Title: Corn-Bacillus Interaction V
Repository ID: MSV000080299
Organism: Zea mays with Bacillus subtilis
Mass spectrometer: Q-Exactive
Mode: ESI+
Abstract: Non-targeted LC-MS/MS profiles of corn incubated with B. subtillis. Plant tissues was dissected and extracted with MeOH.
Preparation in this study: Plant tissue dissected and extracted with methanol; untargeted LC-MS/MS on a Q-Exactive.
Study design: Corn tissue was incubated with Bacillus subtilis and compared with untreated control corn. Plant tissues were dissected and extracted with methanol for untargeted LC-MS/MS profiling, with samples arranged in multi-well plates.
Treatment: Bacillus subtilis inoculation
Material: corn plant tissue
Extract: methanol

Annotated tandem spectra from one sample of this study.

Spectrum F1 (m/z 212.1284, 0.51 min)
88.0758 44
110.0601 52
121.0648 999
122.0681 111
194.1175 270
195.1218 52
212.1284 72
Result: The ion is C11H18NO3+.
Peak formulas, by exact mass: 88.0758 C4H10NO+; 110.0601 C6H8NO+; 121.0648 C8H9O+ loss of C3H9NO2; 194.1175 C11H16NO2+ loss of H2O; 212.1284 C11H18NO3+ (precursor)

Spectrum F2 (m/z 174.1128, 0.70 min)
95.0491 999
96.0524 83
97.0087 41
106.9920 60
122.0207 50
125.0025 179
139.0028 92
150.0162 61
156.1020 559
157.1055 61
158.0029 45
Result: Likely formula C8H15NO3 ([M+H]+, ion C8H16NO3+).
Peak formulas, by exact mass: 95.0491 C6H7O+ loss of C2H9NO2; 156.1020 C8H14NO2+ loss of H2O

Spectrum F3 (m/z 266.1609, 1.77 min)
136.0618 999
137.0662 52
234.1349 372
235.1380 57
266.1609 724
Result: Likely formula C12H19N5O2 ([M+H]+, ion C12H20N5O2+).
Peak formulas, by exact mass: 136.0618 C5H6N5+; 234.1349 C11H16N5O+ loss of CH4O; 266.1609 C12H20N5O2+ (precursor)

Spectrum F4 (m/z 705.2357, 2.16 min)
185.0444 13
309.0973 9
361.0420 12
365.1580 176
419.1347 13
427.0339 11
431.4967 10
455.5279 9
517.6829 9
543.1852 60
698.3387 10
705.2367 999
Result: Likely formula C32H42O16 ([M+Na]+, ion C32H42NaO16+).
Peak formulas, by exact mass: 185.0444 C8H9O5+; 309.0973 C15H17O7+; 361.0420 C13H13O12+; 419.1347 C21H23O9+; 705.2367 C32H42NaO16+ (precursor)

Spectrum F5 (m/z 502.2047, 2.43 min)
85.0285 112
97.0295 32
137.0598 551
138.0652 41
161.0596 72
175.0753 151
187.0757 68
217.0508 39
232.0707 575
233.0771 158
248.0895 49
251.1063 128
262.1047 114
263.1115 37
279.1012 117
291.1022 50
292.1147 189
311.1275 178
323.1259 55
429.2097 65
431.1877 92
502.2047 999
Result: The ion is C24H33NNaO9+. This ion alone may not settle the call.
Peak formulas, by exact mass: 85.0285 C4H5O2+; 97.0295 C5H5O2+; 137.0598 C8H9O2+; 161.0596 C10H9O2+; 175.0753 C11H11O2+; 187.0757 C12H11O2+; 217.0508 C12H9O4+; 232.0707 C11H13NaO4+•; 233.0771 C11H14NaO4+; 248.0895 C11H15NNaO4+; 251.1063 C17H15O2+; 262.1047 C12H17NNaO4+; 292.1147 C13H19NNaO5+; 323.1259 C18H20NaO4+; 502.2047 C24H33NNaO9+ (precursor)

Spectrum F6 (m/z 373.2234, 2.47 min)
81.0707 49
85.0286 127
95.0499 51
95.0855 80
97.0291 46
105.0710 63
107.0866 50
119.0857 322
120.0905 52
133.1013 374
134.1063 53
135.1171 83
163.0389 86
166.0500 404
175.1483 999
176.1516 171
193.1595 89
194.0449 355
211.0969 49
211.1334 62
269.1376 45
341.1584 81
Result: Likely formula C19H32O7 ([M+H]+, ion C19H33O7+).
Peak formulas, by exact mass: 81.0707 C6H9+; 85.0286 C4H5O2+; 95.0499 C6H7O+; 95.0855 C7H11+; 97.0291 C5H5O2+; 107.0866 C8H11+; 119.0857 C9H11+; 133.1013 C10H13+; 135.1171 C10H15+; 163.0389 C9H7O3+; 175.1483 C13H19+; 193.1595 C13H21O+; 211.0969 C11H15O4+; 211.1334 C12H19O3+; 269.1376 C14H21O5+

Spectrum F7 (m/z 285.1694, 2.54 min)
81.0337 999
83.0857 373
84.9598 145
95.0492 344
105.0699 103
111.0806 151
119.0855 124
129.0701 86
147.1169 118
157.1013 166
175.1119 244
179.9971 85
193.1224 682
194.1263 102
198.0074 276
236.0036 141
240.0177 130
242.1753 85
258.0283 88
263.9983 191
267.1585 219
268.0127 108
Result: Likely formula C15H24O5 ([M+H]+, ion C15H25O5+).
Peak formulas, by exact mass: 81.0337 C5H5O+; 83.0857 C6H11+; 95.0492 C6H7O+; 105.0699 C8H9+; 111.0806 C7H11O+; 119.0855 C9H11+; 129.0701 C10H9+; 147.1169 C11H15+; 157.1013 C12H13+; 175.1119 C12H15O+; 193.1224 C12H17O2+ loss of C3H8O3; 267.1585 C15H23O4+ loss of H2O
Possible structures for C15H24O5 [M+H]+ (probability): O=C(CCCCCCCc1ccco1)OCC(O)CO (in silico): 0.11; none of these: 0.89

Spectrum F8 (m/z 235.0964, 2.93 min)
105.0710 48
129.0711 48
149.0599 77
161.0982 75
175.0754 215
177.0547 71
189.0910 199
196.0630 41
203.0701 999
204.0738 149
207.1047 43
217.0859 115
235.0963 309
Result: Likely formula C13H14O4 ([M+H]+, ion C13H15O4+).
Peak formulas, by exact mass: 105.0710 C8H9+; 149.0599 C9H9O2+ loss of C4H6O2; 175.0754 C11H11O2+ loss of C2H4O2; 177.0547 C10H9O3+ loss of C3H6O; 189.0910 C12H13O2+ loss of CH2O2; 203.0701 C12H11O3+ loss of CH4O; 217.0859 C13H13O3+ loss of H2O; 235.0963 C13H15O4+ (precursor)

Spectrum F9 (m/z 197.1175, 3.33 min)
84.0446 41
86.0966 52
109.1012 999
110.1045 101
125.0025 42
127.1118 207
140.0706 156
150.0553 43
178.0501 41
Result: The ion is C11H17O3+.
Peak formulas, by exact mass: 109.1012 C8H13+ loss of C3H4O3; 127.1118 C8H15O+ loss of C3H2O2

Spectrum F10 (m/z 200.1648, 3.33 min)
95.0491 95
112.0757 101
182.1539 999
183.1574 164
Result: Ion formula probably C11H22NO2+.
Peak formulas, by exact mass: 95.0491 C6H7O+; 112.0757 C6H10NO+ loss of C5H12O; 182.1539 C11H20NO+ loss of H2O

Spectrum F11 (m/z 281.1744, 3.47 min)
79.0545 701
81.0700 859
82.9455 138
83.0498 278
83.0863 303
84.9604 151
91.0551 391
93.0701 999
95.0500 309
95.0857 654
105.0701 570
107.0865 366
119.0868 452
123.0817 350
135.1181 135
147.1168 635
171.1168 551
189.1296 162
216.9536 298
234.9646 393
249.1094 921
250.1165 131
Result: The ion is C16H25O4+.
Peak formulas, by exact mass: 79.0545 C6H7+; 81.0700 C6H9+; 83.0498 C5H7O+; 83.0863 C6H11+; 91.0551 C7H7+; 93.0701 C7H9+; 95.0500 C6H7O+; 95.0857 C7H11+; 105.0701 C8H9+; 107.0865 C8H11+; 147.1168 C11H15+; 171.1168 C13H15+

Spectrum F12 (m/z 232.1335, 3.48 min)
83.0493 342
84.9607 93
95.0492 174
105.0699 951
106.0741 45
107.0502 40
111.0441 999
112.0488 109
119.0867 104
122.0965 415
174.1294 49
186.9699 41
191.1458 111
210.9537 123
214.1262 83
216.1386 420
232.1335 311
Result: Likely formula C14H17NO2 ([M+H]+, ion C14H18NO2+).
Peak formulas, by exact mass: 83.0493 C5H7O+; 95.0492 C6H7O+; 105.0699 C8H9+; 107.0502 C7H7O+; 111.0441 C6H7O2+; 122.0965 C8H12N+; 232.1335 C14H18NO2+ (precursor)
Possible structures for C14H17NO2 [M+H]+ (probability): [5-[(2-phenylethylamino)methyl]furan-2-yl]methanol, OCc1ccc(CNCCc2ccccc2)o1: 0.13; none of these: 0.87

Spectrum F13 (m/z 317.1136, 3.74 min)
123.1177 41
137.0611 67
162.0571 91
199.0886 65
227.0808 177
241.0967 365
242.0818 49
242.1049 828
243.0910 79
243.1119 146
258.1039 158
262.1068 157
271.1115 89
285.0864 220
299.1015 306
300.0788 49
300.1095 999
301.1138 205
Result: Ion formula probably C16H17N2O5+.
Peak formulas, by exact mass: 227.0808 C13H11N2O2+ loss of C3H6O3; 241.0967 C14H13N2O2+ loss of C2H4O3; 242.0818 C14H12NO3+ loss of C2H5NO2; 242.1049 C14H14N2O2+•; 243.1119 C14H15N2O2+ loss of C2H2O3; 262.1068 C14H16NO4+ loss of C2HNO; 285.0864 C15H13N2O4+ loss of CH4O; 299.1015 C16H15N2O4+ loss of H2O; 300.1095 C16H16N2O4+•
Possible structures for C16H16N2O5 [M+H]+ (probability): COC(=O)c1c(C)nc(C)c(C(=O)OC)c1-c1ccc[n+]([O-])c1: 0.35; Streptoarylpyrazole A, COC(=O)C=Cc1ccc(-n2cc[n+]([O-])c(C)c2=O)c(OC)c1: 0.13; none of these: 0.52

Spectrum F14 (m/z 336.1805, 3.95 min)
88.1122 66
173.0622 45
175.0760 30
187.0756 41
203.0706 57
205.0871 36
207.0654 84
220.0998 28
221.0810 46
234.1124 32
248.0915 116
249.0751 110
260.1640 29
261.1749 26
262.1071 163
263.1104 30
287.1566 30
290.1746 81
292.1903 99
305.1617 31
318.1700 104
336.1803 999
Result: Likely formula C18H25NO5 ([M+H]+, ion C18H26NO5+).
Peak formulas, by exact mass: 88.1122 C5H14N+; 175.0760 C11H11O2+; 187.0756 C12H11O2+; 203.0706 C12H11O3+; 205.0871 C12H13O3+; 207.0654 C11H11O4+; 221.0810 C12H13O4+; 234.1124 C13H16NO3+; 248.0915 C13H14NO4+ loss of C5H12O; 249.0751 C13H13O5+ loss of C5H13N; 260.1640 C16H22NO2+ loss of C2H4O3; 262.1071 C14H16NO4+ loss of C4H10O; 290.1746 C17H24NO3+ loss of CH2O2; 292.1903 C17H26NO3+ loss of CO2; 305.1617 C17H23NO4+•; 318.1700 C18H24NO4+ loss of H2O; 336.1803 C18H26NO5+ (precursor)

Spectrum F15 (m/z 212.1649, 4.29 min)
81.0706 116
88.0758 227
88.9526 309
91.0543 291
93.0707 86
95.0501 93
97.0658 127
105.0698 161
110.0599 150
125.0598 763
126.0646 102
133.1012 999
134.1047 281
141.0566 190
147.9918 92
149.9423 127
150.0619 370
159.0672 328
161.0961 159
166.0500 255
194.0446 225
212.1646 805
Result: The ion is C12H22NO2+.
Peak formulas, by exact mass: 81.0706 C6H9+; 91.0543 C7H7+; 93.0707 C7H9+; 95.0501 C6H7O+; 97.0658 C6H9O+; 105.0698 C8H9+; 125.0598 C7H9O2+ loss of C5H13N; 133.1012 C10H13+ loss of C2H9NO2; 212.1646 C12H22NO2+ (precursor)

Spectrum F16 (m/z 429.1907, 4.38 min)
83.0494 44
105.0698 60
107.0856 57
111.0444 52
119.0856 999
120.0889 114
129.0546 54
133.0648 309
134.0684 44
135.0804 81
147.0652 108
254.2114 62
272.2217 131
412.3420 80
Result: The ion is C24H29O7+.
Peak formulas, by exact mass: 83.0494 C5H7O+; 105.0698 C8H9+; 107.0856 C8H11+; 111.0444 C6H7O2+; 119.0856 C9H11+; 129.0546 C6H9O3+; 133.0648 C9H9O+; 135.0804 C9H11O+; 147.0652 C6H11O4+

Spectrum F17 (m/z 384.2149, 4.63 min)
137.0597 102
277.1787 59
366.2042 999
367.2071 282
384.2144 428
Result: Likely formula C21H31NO4 ([M+Na]+, ion C21H31NNaO4+).
Peak formulas, by exact mass: 137.0597 C8H9O2+; 366.2042 C21H29NNaO3+ loss of H2O; 384.2144 C21H31NNaO4+ (precursor)

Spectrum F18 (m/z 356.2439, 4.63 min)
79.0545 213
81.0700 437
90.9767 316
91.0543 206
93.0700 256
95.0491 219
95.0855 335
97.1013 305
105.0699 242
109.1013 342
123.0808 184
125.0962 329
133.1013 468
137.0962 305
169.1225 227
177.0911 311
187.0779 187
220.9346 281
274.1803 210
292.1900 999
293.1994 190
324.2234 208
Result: The ion is C19H34NO5+.
Peak formulas, by exact mass: 79.0545 C6H7+; 81.0700 C6H9+; 91.0543 C7H7+; 93.0700 C7H9+; 95.0491 C6H7O+; 95.0855 C7H11+; 97.1013 C7H13+; 105.0699 C8H9+; 109.1013 C8H13+; 123.0808 C8H11O+; 125.0962 C8H13O+; 133.1013 C10H13+; 137.0962 C9H13O+; 169.1225 C10H17O2+; 177.0911 C11H13O2+; 274.1803 C17H24NO2+ loss of C2H10O3; 292.1900 C17H26NO3+ loss of C2H8O2; 293.1994 C17H27NO3+•

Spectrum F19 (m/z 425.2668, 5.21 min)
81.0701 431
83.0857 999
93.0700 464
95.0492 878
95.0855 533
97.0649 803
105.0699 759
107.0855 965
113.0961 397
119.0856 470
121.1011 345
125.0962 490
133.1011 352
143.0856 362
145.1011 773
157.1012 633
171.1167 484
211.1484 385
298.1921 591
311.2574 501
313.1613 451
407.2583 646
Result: The ion is C27H37O4+.
Peak formulas, by exact mass: 81.0701 C6H9+; 83.0857 C6H11+; 93.0700 C7H9+; 95.0492 C6H7O+; 95.0855 C7H11+; 97.0649 C6H9O+; 105.0699 C8H9+; 107.0855 C8H11+; 113.0961 C7H13O+; 119.0856 C9H11+; 121.1011 C9H13+; 125.0962 C8H13O+; 133.1011 C10H13+; 143.0856 C11H11+; 145.1011 C11H13+; 157.1012 C12H13+; 171.1167 C13H15+; 211.1484 C16H19+; 298.1921 C20H26O2+•; 407.2583 C27H35O3+ loss of H2O

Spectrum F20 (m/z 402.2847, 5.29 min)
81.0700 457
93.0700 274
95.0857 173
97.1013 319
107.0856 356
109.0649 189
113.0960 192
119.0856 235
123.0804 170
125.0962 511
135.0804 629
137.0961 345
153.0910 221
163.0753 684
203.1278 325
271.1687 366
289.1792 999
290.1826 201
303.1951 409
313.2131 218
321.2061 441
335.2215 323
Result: Likely formula C21H36O6 ([M+NH4]+, ion C21H40NO6+).
Peak formulas, by exact mass: 81.0700 C6H9+; 93.0700 C7H9+; 95.0857 C7H11+; 97.1013 C7H13+; 107.0856 C8H11+; 109.0649 C7H9O+; 113.0960 C7H13O+; 119.0856 C9H11+; 123.0804 C8H11O+; 125.0962 C8H13O+; 135.0804 C9H11O+; 137.0961 C9H13O+; 153.0910 C9H13O2+; 163.0753 C10H11O2+; 203.1278 C10H19O4+; 271.1687 C18H23O2+; 289.1792 C18H25O3+; 303.1951 C19H27O3+ loss of C2H13NO3; 321.2061 C19H29O4+ loss of C2H11NO2; 335.2215 C20H31O4+ loss of CH9NO2

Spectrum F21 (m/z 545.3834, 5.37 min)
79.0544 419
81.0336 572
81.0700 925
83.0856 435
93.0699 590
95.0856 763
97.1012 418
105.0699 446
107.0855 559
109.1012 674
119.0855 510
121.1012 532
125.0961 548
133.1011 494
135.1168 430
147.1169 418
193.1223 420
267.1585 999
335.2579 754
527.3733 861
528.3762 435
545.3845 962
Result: The ion is C33H53O6+.
Peak formulas, by exact mass: 79.0544 C6H7+; 81.0336 C5H5O+; 81.0700 C6H9+; 83.0856 C6H11+; 93.0699 C7H9+; 95.0856 C7H11+; 97.1012 C7H13+; 105.0699 C8H9+; 107.0855 C8H11+; 109.1012 C8H13+; 119.0855 C9H11+; 121.1012 C9H13+; 125.0961 C8H13O+; 133.1011 C10H13+; 135.1168 C10H15+; 147.1169 C11H15+; 193.1223 C12H17O2+; 267.1585 C15H23O4+; 335.2579 C21H35O3+; 527.3733 C33H51O5+ loss of H2O; 545.3845 C33H53O6+ (precursor)

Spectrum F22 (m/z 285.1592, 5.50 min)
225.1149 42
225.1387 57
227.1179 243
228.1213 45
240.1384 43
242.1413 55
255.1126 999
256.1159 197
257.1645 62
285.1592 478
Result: Likely formula C17H20N2O2 ([M+H]+, ion C17H21N2O2+).
Peak formulas, by exact mass: 225.1387 C15H17N2+ loss of C2H4O2; 227.1179 C14H15N2O+ loss of C3H6O; 240.1384 C16H18NO+ loss of CH3NO; 255.1126 C15H15N2O2+ loss of C2H6; 257.1645 C16H21N2O+ loss of CO; 285.1592 C17H21N2O2+ (precursor)

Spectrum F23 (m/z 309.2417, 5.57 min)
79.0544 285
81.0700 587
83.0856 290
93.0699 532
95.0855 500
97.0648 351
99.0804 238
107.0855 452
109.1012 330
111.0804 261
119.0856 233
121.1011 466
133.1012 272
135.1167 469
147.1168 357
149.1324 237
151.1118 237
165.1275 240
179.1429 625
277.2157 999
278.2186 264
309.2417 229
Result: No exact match. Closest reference: FA 18:3;O ([M+H]+ 295.2268), shifted by +14.0157 (+CH2). Likely C19H32O3, observed as [M+H]+. Likely change: one more CH2 (methylated form or homolog). The formula is firmer than the structure.
Peak formulas, by exact mass: 79.0544 C6H7+; 81.0700 C6H9+; 83.0856 C6H11+; 93.0699 C7H9+; 95.0855 C7H11+; 97.0648 C6H9O+; 99.0804 C6H11O+; 107.0855 C8H11+; 109.1012 C8H13+; 111.0804 C7H11O+; 119.0856 C9H11+; 121.1011 C9H13+; 133.1012 C10H13+; 135.1167 C10H15+; 147.1168 C11H15+; 149.1324 C11H17+; 151.1118 C10H15O+; 165.1275 C11H17O+; 179.1429 C12H19O+; 277.2157 C18H29O2+ loss of CH4O; 309.2417 C19H33O3+ (precursor)

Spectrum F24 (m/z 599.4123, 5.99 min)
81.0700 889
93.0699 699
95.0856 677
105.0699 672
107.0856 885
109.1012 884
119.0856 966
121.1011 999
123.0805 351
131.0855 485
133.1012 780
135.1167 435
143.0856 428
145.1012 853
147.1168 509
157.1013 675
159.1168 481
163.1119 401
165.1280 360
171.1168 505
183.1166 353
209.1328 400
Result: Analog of Astaxanthin (CC(C=CC=C(C)C=CC1C(C)C(=O)C(=O)CC1(C)C)=CC=CC=C(C)C=CC=C(C)C=CC1C(C)C(=O)C(=O)CC1(C)C); mass difference +2.0157, +H2. Formula C40H54O4, [M+H]+. The scaffold is a hypothesis.
Peak formulas, by exact mass: 81.0700 C6H9+; 93.0699 C7H9+; 95.0856 C7H11+; 105.0699 C8H9+; 107.0856 C8H11+; 109.1012 C8H13+; 119.0856 C9H11+; 121.1011 C9H13+; 131.0855 C10H11+; 133.1012 C10H13+; 135.1167 C10H15+; 143.0856 C11H11+; 145.1012 C11H13+; 147.1168 C11H15+; 157.1013 C12H13+; 159.1168 C12H15+; 163.1119 C11H15O+; 171.1168 C13H15+; 183.1166 C14H15+; 209.1328 C16H17+

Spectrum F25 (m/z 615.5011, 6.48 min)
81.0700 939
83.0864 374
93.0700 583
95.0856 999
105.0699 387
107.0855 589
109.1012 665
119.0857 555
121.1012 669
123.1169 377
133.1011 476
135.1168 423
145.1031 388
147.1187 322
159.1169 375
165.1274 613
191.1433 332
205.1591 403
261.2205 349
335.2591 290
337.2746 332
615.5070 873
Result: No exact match. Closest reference: DG 36:6 ([M+H]+ 613.4827), shifted by +2.0157 (+H2). So [M+H]+ of C39H66O5. The scaffold is a hypothesis.
Peak formulas, by exact mass: 81.0700 C6H9+; 83.0864 C6H11+; 93.0700 C7H9+; 95.0856 C7H11+; 105.0699 C8H9+; 107.0855 C8H11+; 109.1012 C8H13+; 119.0857 C9H11+; 121.1012 C9H13+; 123.1169 C9H15+; 133.1011 C10H13+; 135.1168 C10H15+; 159.1169 C12H15+; 261.2205 C18H29O+; 335.2591 C21H35O3+; 337.2746 C21H37O3+

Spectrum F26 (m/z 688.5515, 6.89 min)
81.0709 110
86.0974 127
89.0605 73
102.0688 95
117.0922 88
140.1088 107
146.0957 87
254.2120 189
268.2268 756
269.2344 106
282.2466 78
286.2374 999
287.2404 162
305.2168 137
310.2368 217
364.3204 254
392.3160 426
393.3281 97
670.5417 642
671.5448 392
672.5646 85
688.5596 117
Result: C42H74NO6+ fits the precursor and fragments; [M+H]+ of C42H73NO6. Structure not assigned.
Peak formulas, by exact mass: 81.0709 C6H9+; 86.0974 C5H12N+; 146.0957 C10H12N+; 254.2120 C15H28NO2+; 268.2268 C16H30NO2+; 286.2374 C16H32NO3+; 310.2368 C18H32NO3+; 364.3204 C23H42NO2+; 392.3160 C24H42NO3+; 670.5417 C42H72NO5+ loss of H2O; 671.5448 C42H73NO5+•
